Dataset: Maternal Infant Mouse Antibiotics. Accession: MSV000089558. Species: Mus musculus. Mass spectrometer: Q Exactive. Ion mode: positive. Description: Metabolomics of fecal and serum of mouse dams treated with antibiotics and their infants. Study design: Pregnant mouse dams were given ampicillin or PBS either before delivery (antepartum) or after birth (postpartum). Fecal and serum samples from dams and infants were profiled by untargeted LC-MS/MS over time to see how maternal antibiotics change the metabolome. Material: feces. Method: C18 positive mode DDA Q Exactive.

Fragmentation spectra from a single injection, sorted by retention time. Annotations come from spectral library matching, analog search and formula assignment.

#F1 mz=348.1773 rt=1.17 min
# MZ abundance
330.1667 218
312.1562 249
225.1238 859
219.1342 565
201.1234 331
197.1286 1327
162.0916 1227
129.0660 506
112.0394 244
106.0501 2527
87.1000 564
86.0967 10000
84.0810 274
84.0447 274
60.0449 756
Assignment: Ion C14H26N3O7+, likely [M+H]+ of C14H25N3O7; structure open.
Fragment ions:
  60.0449 = C2H6NO+
  86.0967 = C5H12N+
  106.0501 = C3H8NO3+
  129.0660 = C5H9N2O2+
  162.0916 = C10H12NO+ loss of C4H14N2O6
  197.1286 = C10H17N2O2+ loss of C4H9NO5
  219.1342 = C9H19N2O4+ loss of C5H7NO3
  225.1238 = C11H17N2O3+ loss of C3H9NO4
Structure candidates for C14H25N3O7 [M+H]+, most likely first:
  4% Glu-Leu-Ser, CC(C)CC(NC(=O)C(N)CCC(=O)O)C(=O)NC(CO)C(=O)O
  4% Leu-Glu-Ser, CC(C)CC(N)C(=O)NC(CCC(=O)O)C(=O)NC(CO)C(=O)O
  4% Ile-Glu-Ser, CCC(C)C(N)C(=O)NC(CCC(=O)O)C(=O)NC(CO)C(=O)O
  88% none of these

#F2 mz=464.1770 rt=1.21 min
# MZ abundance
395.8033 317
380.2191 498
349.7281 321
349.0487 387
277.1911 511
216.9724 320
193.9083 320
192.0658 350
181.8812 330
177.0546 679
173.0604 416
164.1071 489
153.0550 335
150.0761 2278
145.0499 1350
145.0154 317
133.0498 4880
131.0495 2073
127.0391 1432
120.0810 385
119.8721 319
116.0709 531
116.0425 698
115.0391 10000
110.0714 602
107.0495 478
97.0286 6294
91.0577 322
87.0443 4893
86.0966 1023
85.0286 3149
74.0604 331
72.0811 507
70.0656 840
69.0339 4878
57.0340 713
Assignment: The ion is C19H30NO12+.
Fragment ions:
  57.0340 = C3H5O+
  69.0339 = C4H5O+
  85.0286 = C4H5O2+
  87.0443 = C4H7O2+
  97.0286 = C5H5O2+
  107.0495 = C7H7O+
  115.0391 = C5H7O3+
  127.0391 = C6H7O3+
  131.0495 = C9H7O+
  133.0498 = C5H9O4+
  145.0499 = C6H9O4+
  150.0761 = C5H12NO4+
  164.1071 = C10H14NO+
  173.0604 = C11H9O2+
  177.0546 = C10H9O3+

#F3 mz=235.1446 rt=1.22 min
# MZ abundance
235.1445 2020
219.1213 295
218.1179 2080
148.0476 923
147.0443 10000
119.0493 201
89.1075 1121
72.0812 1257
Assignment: [M+H]+ of C13H18N2O2. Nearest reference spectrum Coumaroyl putrescin, NCCCCNC(=O)C=Cc1ccc(O)cc1; the fit is partial, so an isomer is as likely.
Fragment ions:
  89.1075 = C4H13N2+ loss of C9H6O2
  119.0493 = C8H7O+ loss of C5H12N2O
  147.0443 = C9H7O2+ loss of C4H12N2
  218.1179 = C13H16NO2+ loss of NH3
  235.1445 = C13H19N2O2+ precursor

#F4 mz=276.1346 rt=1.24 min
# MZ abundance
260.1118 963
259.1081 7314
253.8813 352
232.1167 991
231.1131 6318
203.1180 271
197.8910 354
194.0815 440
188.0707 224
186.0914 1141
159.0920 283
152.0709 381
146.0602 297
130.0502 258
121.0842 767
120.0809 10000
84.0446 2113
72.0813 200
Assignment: The ion is C14H18N3O3+. Likely class: Carboxylic acids and derivatives.
Fragment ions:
  84.0446 = C4H6NO+ loss of C10H12N2O2
  120.0809 = C8H10N+ loss of C6H8N2O3
  186.0914 = C12H12NO+ loss of C2H6N2O2
  194.0815 = C10H12NO3+ loss of C4H6N2
  231.1131 = C13H15N2O2+ loss of CH3NO
  259.1081 = C14H15N2O3+ loss of NH3
Structure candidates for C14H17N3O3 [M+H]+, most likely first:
  30% Cyclo(S-Phe-S-Gln), NC(=O)CCC1NC(=O)C(Cc2ccccc2)NC1=O
  70% none of these

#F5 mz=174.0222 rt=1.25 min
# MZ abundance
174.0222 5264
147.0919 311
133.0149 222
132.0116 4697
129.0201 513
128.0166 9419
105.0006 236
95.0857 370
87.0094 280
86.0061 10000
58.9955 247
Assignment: Ion C6H8NO3S+, likely [M+H]+ of C6H7NO3S; structure open.
Fragment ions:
  86.0061 = C3H4NS+ loss of C3H4O3
  128.0166 = C5H6NOS+ loss of CH2O2
  132.0116 = C4H6NO2S+ loss of C2H2O
  174.0222 = C6H8NO3S+ precursor
Structure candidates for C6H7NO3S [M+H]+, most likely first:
  21% CC(=O)C1=NC(C(=O)O)CS1 (in silico)
  7% 7-oxo-4-thia-1-azabicyclo[3.2.0]heptane-2-carboxylic acid, O=C(O)C1CSC2CC(=O)N21
  72% none of these

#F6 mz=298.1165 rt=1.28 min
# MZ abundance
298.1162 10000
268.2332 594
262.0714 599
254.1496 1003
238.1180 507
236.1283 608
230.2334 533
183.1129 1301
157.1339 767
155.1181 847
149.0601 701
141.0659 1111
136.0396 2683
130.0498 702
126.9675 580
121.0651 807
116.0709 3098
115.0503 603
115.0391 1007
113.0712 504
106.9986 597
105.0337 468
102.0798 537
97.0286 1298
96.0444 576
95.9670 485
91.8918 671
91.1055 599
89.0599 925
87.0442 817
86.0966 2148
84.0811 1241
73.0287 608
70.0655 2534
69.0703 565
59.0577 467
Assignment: The ion is C14H17N3NaO3+. This ion alone may not settle the call.
Fragment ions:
  69.0703 = C5H9+
  70.0655 = C4H8N+
  73.0287 = C3H5O2+
  84.0811 = C5H10N+
  86.0966 = C5H12N+
  87.0442 = C4H7O2+
  96.0444 = C5H6NO+
  97.0286 = C5H5O2+
  105.0337 = C7H5O+ loss of C7H12N3NaO2
  113.0712 = C5H9N2O+ loss of C9H8NNaO2
  115.0391 = C5H7O3+ loss of C9H10N3Na
  115.0503 = C4H7N2O2+ loss of C10H10NNaO
  116.0709 = C5H10NO2+ loss of C9H7N2NaO
  121.0651 = C8H9O+ loss of C6H8N3NaO2
  130.0498 = C5H8NO3+ loss of C9H9N2Na
  136.0396 = C7H6NO2+ loss of C7H11N2NaO
  141.0659 = C6H9N2O2+ loss of C8H8NNaO
  149.0601 = C9H9O2+ loss of C5H8N3NaO
  155.1181 = C8H15N2O+ loss of C6H2NNaO2
  183.1129 = C9H15N2O2+ loss of C5H2NNaO
  238.1180 = C11H16N3O3+ loss of C3HNa
  298.1162 = C14H17N3NaO3+ precursor

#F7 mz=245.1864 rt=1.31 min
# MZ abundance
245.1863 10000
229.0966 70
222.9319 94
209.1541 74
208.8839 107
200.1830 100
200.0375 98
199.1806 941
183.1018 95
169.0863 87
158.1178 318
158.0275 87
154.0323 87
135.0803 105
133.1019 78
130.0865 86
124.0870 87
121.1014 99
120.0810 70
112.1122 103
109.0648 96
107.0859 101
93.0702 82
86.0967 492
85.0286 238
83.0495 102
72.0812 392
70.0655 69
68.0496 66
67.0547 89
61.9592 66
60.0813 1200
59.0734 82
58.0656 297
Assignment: The ion is C12H25N2O3+. Likely class: Carboxylic acids and derivatives.
Fragment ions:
  58.0656 = C3H8N+ loss of C9H17NO3
  60.0813 = C3H10N+ loss of C9H15NO3
  67.0547 = C5H7+ loss of C7H18N2O3
  68.0496 = C4H6N+ loss of C8H19NO3
  70.0655 = C4H8N+ loss of C8H17NO3
  72.0812 = C4H10N+ loss of C8H15NO3
  83.0495 = C5H7O+ loss of C7H18N2O2
  85.0286 = C4H5O2+ loss of C8H20N2O
  86.0967 = C5H12N+ loss of C7H13NO3
  93.0702 = C7H9+ loss of C5H16N2O3
  107.0859 = C8H11+ loss of C4H14N2O3
  109.0648 = C7H9O+ loss of C5H16N2O2
  112.1122 = C7H14N+ loss of C5H11NO3
  120.0810 = C8H10N+ loss of C4H15NO3
  121.1014 = C9H13+ loss of C3H12N2O3
  130.0865 = C6H12NO2+ loss of C6H13NO
  133.1019 = C10H13+ loss of C2H12N2O3
  135.0803 = C9H11O+ loss of C3H14N2O2
  158.1178 = C8H16NO2+ loss of C4H9NO
  199.1806 = C11H23N2O+ loss of CH2O2
  245.1863 = C12H25N2O3+ precursor
Structure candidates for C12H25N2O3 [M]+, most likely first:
  13% CC(C)CC(NC(=O)C(C)[N+](C)(C)C)C(=O)O (in silico)
  3% CCC(C)C(NC(=O)C(C)[N+](C)(C)C)C(=O)O (in silico)
  84% none of these

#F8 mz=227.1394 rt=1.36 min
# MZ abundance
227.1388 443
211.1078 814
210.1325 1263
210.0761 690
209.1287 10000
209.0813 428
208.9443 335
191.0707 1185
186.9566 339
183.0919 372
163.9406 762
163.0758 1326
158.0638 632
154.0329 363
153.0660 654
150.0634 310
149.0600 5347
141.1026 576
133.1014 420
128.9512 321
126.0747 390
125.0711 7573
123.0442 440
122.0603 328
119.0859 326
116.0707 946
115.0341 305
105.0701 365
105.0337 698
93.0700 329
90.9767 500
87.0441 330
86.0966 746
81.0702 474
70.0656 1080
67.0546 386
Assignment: Ion C11H19N2O3+, likely [M+H]+ of C11H18N2O3; structure open.
Fragment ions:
  70.0656 = C4H8N+ loss of C7H11NO3
  81.0702 = C6H9+ loss of C5H10N2O3
  86.0966 = C5H12N+ loss of C6H7NO3
  105.0337 = C7H5O+ loss of C4H14N2O2
  116.0707 = C5H10NO2+ loss of C6H9NO
  123.0442 = C7H7O2+ loss of C4H12N2O
  125.0711 = C6H9N2O+ loss of C5H10O2
  133.1014 = C10H13+ loss of CH6N2O3
  141.1026 = C7H13N2O+ loss of C4H6O2
  149.0600 = C9H9O2+ loss of C2H10N2O
  153.0660 = C7H9N2O2+ loss of C4H10O
  163.0758 = C10H11O2+ loss of CH8N2O
  209.1287 = C11H17N2O2+ loss of H2O
  211.1078 = C10H15N2O3+ loss of CH4
  227.1388 = C11H19N2O3+ precursor
Structure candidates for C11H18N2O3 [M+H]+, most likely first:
  8% Cyclo-(L-Pro-4-OH-Leu), CC(C)(O)CC1NC(=O)C2CCCN2C1=O
  7% cyclo(2-Hydroxy-Pro-Leu), CC(C)CC1NC(=O)C2(O)CCCN2C1=O
  85% none of these

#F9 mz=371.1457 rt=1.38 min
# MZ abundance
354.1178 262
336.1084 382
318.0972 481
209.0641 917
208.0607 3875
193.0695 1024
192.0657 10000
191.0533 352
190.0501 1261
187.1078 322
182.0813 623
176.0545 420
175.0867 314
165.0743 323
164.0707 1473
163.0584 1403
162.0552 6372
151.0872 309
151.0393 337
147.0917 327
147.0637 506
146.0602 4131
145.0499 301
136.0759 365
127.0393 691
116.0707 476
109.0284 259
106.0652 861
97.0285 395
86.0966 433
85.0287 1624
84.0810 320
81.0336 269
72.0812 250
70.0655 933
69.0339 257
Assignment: Ion C16H23N2O8+, likely [M+NH4]+ of C16H19NO8; structure open.
Fragment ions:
  70.0655 = C4H8N+
  85.0287 = C4H5O2+
  86.0966 = C5H12N+
  106.0652 = C7H8N+
  116.0707 = C5H10NO2+
  127.0393 = C6H7O3+
  146.0602 = C9H8NO+
  162.0552 = C9H8NO2+
  164.0707 = C9H10NO2+
  182.0813 = C9H12NO3+ loss of C7H11NO5
  190.0501 = C10H8NO3+ loss of C6H15NO5
  192.0657 = C10H10NO3+ loss of C6H13NO5
  208.0607 = C10H10NO4+ loss of C6H13NO4
  318.0972 = C16H16NO6+ loss of 2 H2O + NH3

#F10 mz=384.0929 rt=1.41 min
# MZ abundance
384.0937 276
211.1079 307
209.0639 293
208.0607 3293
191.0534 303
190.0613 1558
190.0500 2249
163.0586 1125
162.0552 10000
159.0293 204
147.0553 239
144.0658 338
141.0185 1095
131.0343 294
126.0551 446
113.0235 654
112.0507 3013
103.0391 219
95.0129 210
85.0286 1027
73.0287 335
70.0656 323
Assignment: Ion C16H18NO10+, likely [M+H]+ of C16H17NO10; structure open. Likely class: Organooxygen compounds.
Fragment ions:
  85.0286 = C4H5O2+
  113.0235 = C5H5O3+
  126.0551 = C6H8NO2+
  141.0185 = C6H5O4+
  162.0552 = C9H8NO2+
  190.0500 = C10H8NO3+ loss of C6H10O7
  208.0607 = C10H10NO4+ loss of C6H8O6
  384.0937 = C16H18NO10+ precursor

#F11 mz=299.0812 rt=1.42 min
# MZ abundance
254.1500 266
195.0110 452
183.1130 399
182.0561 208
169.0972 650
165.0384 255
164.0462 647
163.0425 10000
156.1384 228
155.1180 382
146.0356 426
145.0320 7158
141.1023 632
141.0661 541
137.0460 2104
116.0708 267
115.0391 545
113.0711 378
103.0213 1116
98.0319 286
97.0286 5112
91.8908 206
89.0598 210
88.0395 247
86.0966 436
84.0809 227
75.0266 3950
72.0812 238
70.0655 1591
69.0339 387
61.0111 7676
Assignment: [M+H]+ of 5'-Methylthioinosine (C11H14N4O4S); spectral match. CSCC1OC(n2cnc3c(=O)nc[nH]c32)C(O)C1O.
Fragment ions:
  61.0111 = C2H5S+
  69.0339 = C4H5O+
  75.0266 = C3H7S+
  97.0286 = C5H5O2+
  103.0213 = C4H7OS+ loss of C7H8N4O3
  115.0391 = C5H7O3+ loss of C6H8N4OS
  137.0460 = C5H5N4O+ (*n1cnc2c(=O)nc[nH]c21)
  145.0320 = C6H9O2S+ loss of C5H6N4O2
  163.0425 = C6H11O3S+ (*C1OC(CSC)C(O)C1O)

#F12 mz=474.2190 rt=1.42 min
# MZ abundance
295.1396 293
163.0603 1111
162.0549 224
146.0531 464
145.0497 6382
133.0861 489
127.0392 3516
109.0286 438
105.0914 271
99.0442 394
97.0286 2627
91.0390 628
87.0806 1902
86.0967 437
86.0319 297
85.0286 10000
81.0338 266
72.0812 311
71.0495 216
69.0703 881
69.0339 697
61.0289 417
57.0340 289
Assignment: Ion C18H36NO13+, likely [M+NH4]+ of C18H32O13; structure open.
Fragment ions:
  61.0289 = C2H5O2+
  69.0339 = C4H5O+
  69.0703 = C5H9+
  85.0286 = C4H5O2+
  87.0806 = C5H11O+
  91.0390 = C3H7O3+
  97.0286 = C5H5O2+
  109.0286 = C6H5O2+
  127.0392 = C6H7O3+
  133.0861 = C6H13O3+
  145.0497 = C6H9O4+
  163.0603 = C6H11O5+

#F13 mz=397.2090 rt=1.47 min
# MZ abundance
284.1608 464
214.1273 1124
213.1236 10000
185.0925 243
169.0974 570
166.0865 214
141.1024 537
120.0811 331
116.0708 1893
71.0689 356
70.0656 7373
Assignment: Ion C18H29N4O6+, likely [M+H]+ of C18H28N4O6; structure open.
Fragment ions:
  70.0656 = C4H8N+
  116.0708 = C5H10NO2+
  141.1024 = C7H13N2O+
  169.0974 = C8H13N2O2+
  213.1236 = C10H17N2O3+ loss of C8H12N2O3
  284.1608 = C13H22N3O4+ loss of C5H7NO2
Structure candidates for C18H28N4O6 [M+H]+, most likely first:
  13% CC(=O)NC(C)C(=O)NC(C)C(=O)N1CCCC1C(=O)N1CCCC1C(=O)O (in silico)
  87% none of these

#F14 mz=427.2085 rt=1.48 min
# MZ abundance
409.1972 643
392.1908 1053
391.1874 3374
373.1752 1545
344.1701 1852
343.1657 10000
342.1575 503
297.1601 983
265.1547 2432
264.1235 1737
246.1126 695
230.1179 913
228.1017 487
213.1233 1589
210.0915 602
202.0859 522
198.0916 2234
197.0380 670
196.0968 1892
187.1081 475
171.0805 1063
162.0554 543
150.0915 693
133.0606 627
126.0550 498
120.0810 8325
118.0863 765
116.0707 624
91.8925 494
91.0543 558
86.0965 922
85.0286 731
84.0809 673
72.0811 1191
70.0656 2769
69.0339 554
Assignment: Ion C20H31N2O8+, likely [M+H]+ of C20H30N2O8; structure open.
Fragment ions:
  69.0339 = C4H5O+
  70.0656 = C4H8N+
  72.0811 = C4H10N+
  84.0809 = C5H10N+
  85.0286 = C4H5O2+
  86.0965 = C5H12N+
  91.0543 = C7H7+
  116.0707 = C5H10NO2+
  118.0863 = C5H12NO2+
  120.0810 = C8H10N+
  126.0550 = C6H8NO2+
  133.0606 = C4H9N2O3+
  150.0915 = C9H12NO+
  162.0554 = C9H8NO2+
  171.0805 = C12H11O+
  187.1081 = C8H15N2O3+
  196.0968 = C10H14NO3+
  198.0916 = C13H12NO+
  202.0859 = C12H12NO2+
  210.0915 = C14H12NO+
  213.1233 = C10H17N2O3+
  228.1017 = C14H14NO2+ loss of C6H17NO6
  230.1179 = C14H16NO2+ loss of C6H15NO6
  246.1126 = C14H16NO3+ loss of C6H15NO5
  264.1235 = C14H18NO4+ loss of C6H13NO4
  265.1547 = C14H21N2O3+ loss of C6H10O5
  297.1601 = C18H21N2O2+ loss of C2H10O6
  343.1657 = C19H23N2O4+ loss of CH8O4
  373.1752 = C20H25N2O5+ loss of 3 H2O
  391.1874 = C20H27N2O6+ loss of 2 H2O
  409.1972 = C20H29N2O7+ loss of H2O
Structure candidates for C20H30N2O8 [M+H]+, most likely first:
  13% CC(C)C(NC(=O)C(Cc1ccccc1)NCC(=O)C(O)C(O)C(O)CO)C(=O)O (in silico)
  87% none of these

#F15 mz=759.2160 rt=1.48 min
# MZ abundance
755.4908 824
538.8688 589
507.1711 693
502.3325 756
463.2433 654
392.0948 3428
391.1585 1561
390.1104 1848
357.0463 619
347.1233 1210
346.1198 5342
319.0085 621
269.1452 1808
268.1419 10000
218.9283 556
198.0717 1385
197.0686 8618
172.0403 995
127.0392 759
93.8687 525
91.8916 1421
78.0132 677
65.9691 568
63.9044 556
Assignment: Unassigned.

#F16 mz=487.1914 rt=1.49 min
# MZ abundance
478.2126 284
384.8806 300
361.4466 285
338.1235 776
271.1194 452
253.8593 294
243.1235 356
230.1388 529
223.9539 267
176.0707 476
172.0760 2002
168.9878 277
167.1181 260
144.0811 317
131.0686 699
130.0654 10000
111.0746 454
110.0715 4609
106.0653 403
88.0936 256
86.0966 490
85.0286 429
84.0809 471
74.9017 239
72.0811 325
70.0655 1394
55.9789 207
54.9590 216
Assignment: Ion C21H31N2O11+, likely [M+NH4]+ of C21H27NO11; structure open.
Fragment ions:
  70.0655 = C4H8N+
  84.0809 = C5H10N+
  85.0286 = C4H5O2+
  86.0966 = C5H12N+
  106.0653 = C7H8N+
  130.0654 = C9H8N+
  172.0760 = C11H10NO+
  176.0707 = C10H10NO2+
  230.1388 = C11H20NO4+
  338.1235 = C16H20NO7+ loss of C5H11NO4

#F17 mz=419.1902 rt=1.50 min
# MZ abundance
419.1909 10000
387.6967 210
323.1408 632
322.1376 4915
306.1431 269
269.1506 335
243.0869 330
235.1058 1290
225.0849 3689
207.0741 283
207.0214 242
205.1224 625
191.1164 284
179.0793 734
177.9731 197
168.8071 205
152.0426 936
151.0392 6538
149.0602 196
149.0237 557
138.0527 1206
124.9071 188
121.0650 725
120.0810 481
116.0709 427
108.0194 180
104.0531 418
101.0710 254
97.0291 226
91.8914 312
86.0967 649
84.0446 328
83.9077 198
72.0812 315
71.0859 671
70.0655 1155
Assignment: Ion C18H28N4NaO6+, likely [M+Na]+ of C18H28N4O6; structure open.
Fragment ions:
  70.0655 = C4H8N+
  71.0859 = C5H11+
  72.0812 = C4H10N+
  84.0446 = C4H6NO+
  86.0967 = C5H12N+
  116.0709 = C5H10NO2+
  120.0810 = C8H10N+
  121.0650 = C8H9O+
  138.0527 = C5H9NNaO2+
  149.0237 = C8H5O3+
  151.0392 = C8H7O3+
  179.0793 = C7H12N2NaO2+
  191.1164 = C9H16N2NaO+
  205.1224 = C13H17O2+
  207.0741 = C8H12N2NaO3+
  225.0849 = C8H14N2NaO4+ loss of C10H14N2O2
  235.1058 = C10H16N2NaO3+ loss of C8H12N2O3
  243.0869 = C11H15O6+ loss of C7H13N4Na
  306.1431 = C13H21N3NaO4+ loss of C5H7NO2
  322.1376 = C13H21N3NaO5+ loss of C5H7NO
  419.1909 = C18H28N4NaO6+ precursor

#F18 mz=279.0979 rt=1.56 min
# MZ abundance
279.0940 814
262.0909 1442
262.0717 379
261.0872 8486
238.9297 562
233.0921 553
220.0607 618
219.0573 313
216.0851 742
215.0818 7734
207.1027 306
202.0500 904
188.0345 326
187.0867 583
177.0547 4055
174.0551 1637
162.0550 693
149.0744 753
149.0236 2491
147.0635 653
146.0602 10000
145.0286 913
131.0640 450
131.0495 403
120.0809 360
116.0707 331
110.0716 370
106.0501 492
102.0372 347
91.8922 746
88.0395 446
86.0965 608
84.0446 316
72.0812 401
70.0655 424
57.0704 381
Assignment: Ion C13H15N2O5+, likely [M+H]+ of C13H14N2O5; structure open.
Fragment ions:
  70.0655 = C4H8N+
  72.0812 = C4H10N+
  88.0395 = C3H6NO2+ loss of C10H9NO3
  106.0501 = C3H8NO3+ loss of C10H7NO2
  131.0495 = C9H7O+ loss of C4H8N2O4
  145.0286 = C9H5O2+ loss of C4H10N2O3
  146.0602 = C9H8NO+ loss of C4H7NO4
  149.0236 = C8H5O3+ loss of C5H10N2O2
  162.0550 = C9H8NO2+ loss of C4H7NO3
  174.0551 = C10H8NO2+ loss of C3H7NO3
  177.0547 = C10H9O3+ loss of C3H6N2O2
  187.0867 = C11H11N2O+ loss of C2H4O4
  202.0500 = C11H8NO3+ loss of C2H7NO2
  215.0818 = C12H11N2O2+ loss of CH2O2 + H2O
  220.0607 = C11H10NO4+ loss of C2H5NO
  233.0921 = C12H13N2O3+ loss of CH2O2
  261.0872 = C13H13N2O4+ loss of H2O
Structure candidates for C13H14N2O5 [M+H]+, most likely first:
  6% O=C(Cc1c[nH]c2cc(O)ccc12)NC(CO)C(=O)O (in silico)
  4% O=C(Cc1c[nH]c2ccc(O)cc12)NC(CO)C(=O)O (in silico)
  90% none of these
